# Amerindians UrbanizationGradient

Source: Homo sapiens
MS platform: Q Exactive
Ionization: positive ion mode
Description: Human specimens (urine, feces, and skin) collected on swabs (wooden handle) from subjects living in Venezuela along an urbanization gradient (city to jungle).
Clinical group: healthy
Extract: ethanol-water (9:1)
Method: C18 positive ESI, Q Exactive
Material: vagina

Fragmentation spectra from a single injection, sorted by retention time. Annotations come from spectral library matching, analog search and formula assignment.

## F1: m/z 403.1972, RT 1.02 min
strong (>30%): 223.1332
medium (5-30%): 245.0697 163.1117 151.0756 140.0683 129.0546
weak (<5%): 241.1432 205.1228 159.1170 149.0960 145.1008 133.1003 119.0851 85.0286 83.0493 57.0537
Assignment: C19H31O9+; most likely C19H30O9 as [M+H]+. No structure assigned.

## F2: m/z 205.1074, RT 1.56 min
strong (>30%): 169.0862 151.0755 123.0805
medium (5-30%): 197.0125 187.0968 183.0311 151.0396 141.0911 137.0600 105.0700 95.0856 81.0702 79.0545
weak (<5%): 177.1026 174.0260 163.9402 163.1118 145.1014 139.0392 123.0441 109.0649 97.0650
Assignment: C9H17O5+; most likely C9H16O5 as [M+H]+. No structure assigned.

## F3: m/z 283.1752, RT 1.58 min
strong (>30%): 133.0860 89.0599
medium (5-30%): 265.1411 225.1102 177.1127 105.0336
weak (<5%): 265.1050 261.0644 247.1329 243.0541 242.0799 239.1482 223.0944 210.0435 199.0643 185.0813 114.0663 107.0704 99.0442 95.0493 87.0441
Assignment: C12H26O7, [M+H]+: Hexaethylene glycol or an isomer (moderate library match). OCCOCCOCCOCCOCCOCCO

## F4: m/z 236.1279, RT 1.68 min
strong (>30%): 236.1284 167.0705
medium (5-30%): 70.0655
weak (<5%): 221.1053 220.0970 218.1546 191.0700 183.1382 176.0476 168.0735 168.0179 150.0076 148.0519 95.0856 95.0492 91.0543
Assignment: Fragment formulas: 220.0970 C12H14NO3+, 167.0705 C9H11O3+, 70.0655 C4H8N+. Ion formula C13H18NO3+; adduct and structure open.

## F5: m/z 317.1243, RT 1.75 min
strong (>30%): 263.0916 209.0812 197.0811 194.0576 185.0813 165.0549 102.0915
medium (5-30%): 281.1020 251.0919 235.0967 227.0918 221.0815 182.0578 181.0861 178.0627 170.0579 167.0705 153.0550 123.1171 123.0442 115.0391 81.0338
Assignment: C14H21O8+; most likely C14H20O8 as [M+H]+. No structure assigned.

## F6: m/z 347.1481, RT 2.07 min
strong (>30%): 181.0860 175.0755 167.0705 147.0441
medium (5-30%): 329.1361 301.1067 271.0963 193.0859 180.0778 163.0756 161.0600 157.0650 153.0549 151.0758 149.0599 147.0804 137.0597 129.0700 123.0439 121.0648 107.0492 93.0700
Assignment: Ion formula C19H23O6+; adduct and structure open.

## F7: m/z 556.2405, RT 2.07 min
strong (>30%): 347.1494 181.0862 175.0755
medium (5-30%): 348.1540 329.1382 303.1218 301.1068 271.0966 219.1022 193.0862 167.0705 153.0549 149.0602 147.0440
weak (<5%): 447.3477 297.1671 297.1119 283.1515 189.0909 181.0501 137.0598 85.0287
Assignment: Fragment formulas: 347.1494 C19H23O6+, 181.0862 C10H13O3+. C26H38NO12+; most likely C26H34O12 as [M+NH4]+. No structure assigned. Class: 2-arylbenzofuran flavonoids.

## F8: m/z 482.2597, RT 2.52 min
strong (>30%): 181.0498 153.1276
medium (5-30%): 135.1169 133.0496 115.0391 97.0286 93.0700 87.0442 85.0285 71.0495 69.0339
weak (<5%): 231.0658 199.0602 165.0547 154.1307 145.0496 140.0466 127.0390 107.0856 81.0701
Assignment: C21H40NO11+; most likely C21H36O11 as [M+NH4]+. No structure assigned.
Chance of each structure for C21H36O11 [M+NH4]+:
C=CC1(C)CCC(C(C)(C)OC2OC(COC3OCC(O)(CO)C3O)C(O)C(O)C2O)O1: 0.13
CC1(C)C2CCC(O)(COC3OC(COC4OCC(O)(CO)C4O)C(O)C(O)C3O)C1C2: 0.04
CC1(C)OC2(C)CCC1CC2OC1OC(COC2OCC(O)(CO)C2O)C(O)C(O)C1O: 0.04
Linalool oxide D 3-[apiosyl-(1->6)-glucoside], C=CC1(C)CCC(OC2OC(COC3OCC(O)(CO)C3O)C(O)C(O)C2O)C(C)(C)O1: 0.04
none of these: 0.75

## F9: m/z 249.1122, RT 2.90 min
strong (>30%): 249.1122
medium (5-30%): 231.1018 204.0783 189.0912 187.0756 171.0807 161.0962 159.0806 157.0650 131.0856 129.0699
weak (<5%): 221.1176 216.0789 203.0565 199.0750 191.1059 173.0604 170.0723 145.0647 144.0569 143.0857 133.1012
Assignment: Level 3: related to the [M+H-H2O]+ ion of 1-[3-hydroxy-2-(2-hydroxypropan-2-yl)-2,3-dihydro-1-benzofuran-5-yl]ethanone, CC(=O)c1ccc2c(c1)C(O)C(C(C)(C)O)O2, with +CH2O (+30.0106 Da). (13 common, 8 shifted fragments) Ion formula C14H17O4+. The scaffold is a hypothesis.

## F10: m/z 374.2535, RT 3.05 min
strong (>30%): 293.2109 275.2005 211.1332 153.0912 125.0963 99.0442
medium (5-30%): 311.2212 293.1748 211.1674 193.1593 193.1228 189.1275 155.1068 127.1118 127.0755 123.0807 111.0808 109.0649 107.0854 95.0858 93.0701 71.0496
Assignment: Assigned ions: 293.2109 C18H29O3+, 211.1332 C12H19O3+, 99.0442 C5H7O2+. C19H36NO6+; most likely C19H32O6 as [M+NH4]+. No structure assigned.

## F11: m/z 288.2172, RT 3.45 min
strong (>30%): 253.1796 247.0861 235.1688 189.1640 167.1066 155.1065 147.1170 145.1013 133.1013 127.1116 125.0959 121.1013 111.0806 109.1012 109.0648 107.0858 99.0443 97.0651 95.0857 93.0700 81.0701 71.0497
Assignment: C15H30NO4+; most likely C15H26O4 as [M+NH4]+. No structure assigned.

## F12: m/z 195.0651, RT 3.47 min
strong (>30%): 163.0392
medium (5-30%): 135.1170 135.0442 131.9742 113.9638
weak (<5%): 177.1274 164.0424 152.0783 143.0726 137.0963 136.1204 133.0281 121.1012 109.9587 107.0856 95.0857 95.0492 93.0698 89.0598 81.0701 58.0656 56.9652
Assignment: Fragment formulas: 163.0392 C9H7O3+, 135.0442 C8H7O2+. C10H11O4+; most likely C10H10O4 as [M+H]+. No structure assigned.

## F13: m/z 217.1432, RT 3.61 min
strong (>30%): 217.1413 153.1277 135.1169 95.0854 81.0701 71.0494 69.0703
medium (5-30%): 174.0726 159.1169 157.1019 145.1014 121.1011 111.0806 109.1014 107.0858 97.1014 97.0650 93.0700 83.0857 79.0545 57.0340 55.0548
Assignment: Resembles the [M+H]+ spectrum of Brassylic acid (O=C(O)CCCCCCCCCCCC(=O)O, m/z 245.1747); the precursor differs by -C2H4. 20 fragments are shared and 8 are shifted. Formula C11H20O4, [M+H]+. The link is tentative.

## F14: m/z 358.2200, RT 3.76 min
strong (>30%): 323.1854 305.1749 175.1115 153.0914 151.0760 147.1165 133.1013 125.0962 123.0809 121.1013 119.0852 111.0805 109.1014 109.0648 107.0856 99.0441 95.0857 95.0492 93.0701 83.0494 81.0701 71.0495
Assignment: C18H32NO6+; most likely C18H28O6 as [M+NH4]+. No structure assigned.

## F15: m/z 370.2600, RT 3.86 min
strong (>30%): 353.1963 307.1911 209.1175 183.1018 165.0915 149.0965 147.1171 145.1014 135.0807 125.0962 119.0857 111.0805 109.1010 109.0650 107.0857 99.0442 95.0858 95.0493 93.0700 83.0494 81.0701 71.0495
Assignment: C20H36NO5+; most likely C20H32O5 as [M+NH4]+. No structure assigned.

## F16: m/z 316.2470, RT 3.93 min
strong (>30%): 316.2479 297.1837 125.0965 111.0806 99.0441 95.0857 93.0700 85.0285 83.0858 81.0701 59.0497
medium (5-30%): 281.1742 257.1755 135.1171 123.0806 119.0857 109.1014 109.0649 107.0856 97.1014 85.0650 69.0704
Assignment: Fragments: 85.0285 C4H5O2+, 59.0497 C3H7O+. C17H34NO4+; most likely C17H30O4 as [M+NH4]+. No structure assigned.

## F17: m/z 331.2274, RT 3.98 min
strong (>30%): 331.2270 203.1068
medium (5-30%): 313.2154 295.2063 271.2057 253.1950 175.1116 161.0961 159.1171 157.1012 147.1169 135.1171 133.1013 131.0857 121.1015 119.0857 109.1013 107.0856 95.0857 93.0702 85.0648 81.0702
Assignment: Fragments: 203.1068 C13H15O2+, 81.0702 C6H9+. Ion formula C21H31O3+; adduct and structure open.

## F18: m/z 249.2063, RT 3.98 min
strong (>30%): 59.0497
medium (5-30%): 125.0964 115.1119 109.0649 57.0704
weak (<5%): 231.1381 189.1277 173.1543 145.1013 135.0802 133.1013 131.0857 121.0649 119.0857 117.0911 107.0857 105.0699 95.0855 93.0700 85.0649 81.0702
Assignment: Assigned ions: 59.0497 C3H7O+, 57.0704 C4H9+. C13H29O4+; most likely C13H28O4 as [M+H]+. No structure assigned. Class: Organooxygen compounds.

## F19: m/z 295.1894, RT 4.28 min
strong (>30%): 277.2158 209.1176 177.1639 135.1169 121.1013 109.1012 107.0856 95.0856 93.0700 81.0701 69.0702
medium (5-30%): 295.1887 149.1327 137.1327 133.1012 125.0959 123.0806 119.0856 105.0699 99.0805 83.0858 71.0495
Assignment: Peaks explained: 177.1639 C13H21+, 135.1169 C10H15+, 107.0856 C8H11+, 95.0856 C7H11+, 81.0701 C6H9+, 69.0702 C5H9+. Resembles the [M+H]+ spectrum of 1-methyl-4-(6-methylhept-5-en-2-yl)-2,3-dioxabicyclo[2.2.2]oct-5-ene (CC(C)=CCCC(C)C12C=CC(C)(CC1)OO2, m/z 237.1849); the precursor differs by +C2H2O2. (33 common, 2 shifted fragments) Ion C17H27O4+, neutral C17H26O4. Treat the relationship as a lead only.

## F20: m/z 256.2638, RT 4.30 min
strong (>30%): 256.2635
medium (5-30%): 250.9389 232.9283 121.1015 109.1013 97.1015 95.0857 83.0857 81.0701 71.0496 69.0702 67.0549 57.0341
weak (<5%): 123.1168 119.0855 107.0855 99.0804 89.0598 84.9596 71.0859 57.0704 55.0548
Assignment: Fragment formulas: 109.1013 C8H13+, 95.0857 C7H11+. Ion formula C16H34NO+; adduct and structure open.

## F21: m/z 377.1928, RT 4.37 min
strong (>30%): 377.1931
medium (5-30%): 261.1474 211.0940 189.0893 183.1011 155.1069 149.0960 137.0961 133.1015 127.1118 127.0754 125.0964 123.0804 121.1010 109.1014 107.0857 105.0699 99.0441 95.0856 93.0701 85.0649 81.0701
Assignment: Ion formula C19H30NaO6+; adduct and structure open. This ion alone may not settle the call.

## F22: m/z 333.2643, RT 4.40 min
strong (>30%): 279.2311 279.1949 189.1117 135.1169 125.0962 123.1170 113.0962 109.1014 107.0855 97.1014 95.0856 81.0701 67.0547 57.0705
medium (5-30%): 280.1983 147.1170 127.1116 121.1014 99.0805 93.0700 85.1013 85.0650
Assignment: Fragments: 279.2311 C18H31O2+, 95.0856 C7H11+, 81.0701 C6H9+. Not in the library, but it fragments like FA 18:1;O2 offset by +18.0106 = +H2O. 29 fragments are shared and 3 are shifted. That gives C18H37O5+. The link is tentative.

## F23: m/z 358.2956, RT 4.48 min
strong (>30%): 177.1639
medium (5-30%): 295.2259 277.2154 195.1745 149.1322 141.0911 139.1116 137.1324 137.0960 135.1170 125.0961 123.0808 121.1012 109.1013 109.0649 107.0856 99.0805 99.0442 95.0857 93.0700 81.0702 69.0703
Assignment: Fragments: 177.1639 C13H21+, 95.0857 C7H11+. Best ion formula, uncertain: C20H40NO4+.

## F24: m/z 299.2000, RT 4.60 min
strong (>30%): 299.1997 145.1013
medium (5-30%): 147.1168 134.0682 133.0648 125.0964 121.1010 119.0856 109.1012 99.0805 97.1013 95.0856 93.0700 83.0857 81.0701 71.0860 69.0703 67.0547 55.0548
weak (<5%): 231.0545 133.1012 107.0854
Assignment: Ion formula C20H27O2+; adduct and structure open.

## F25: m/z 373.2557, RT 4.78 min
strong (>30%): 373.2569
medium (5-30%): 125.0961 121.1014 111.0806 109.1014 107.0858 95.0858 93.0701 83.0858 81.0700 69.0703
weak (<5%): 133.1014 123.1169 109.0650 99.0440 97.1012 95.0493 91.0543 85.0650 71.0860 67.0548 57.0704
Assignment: C18H38NaO6+; most likely C18H38O6 as [M+Na]+. No structure assigned. This ion alone may not settle the call.
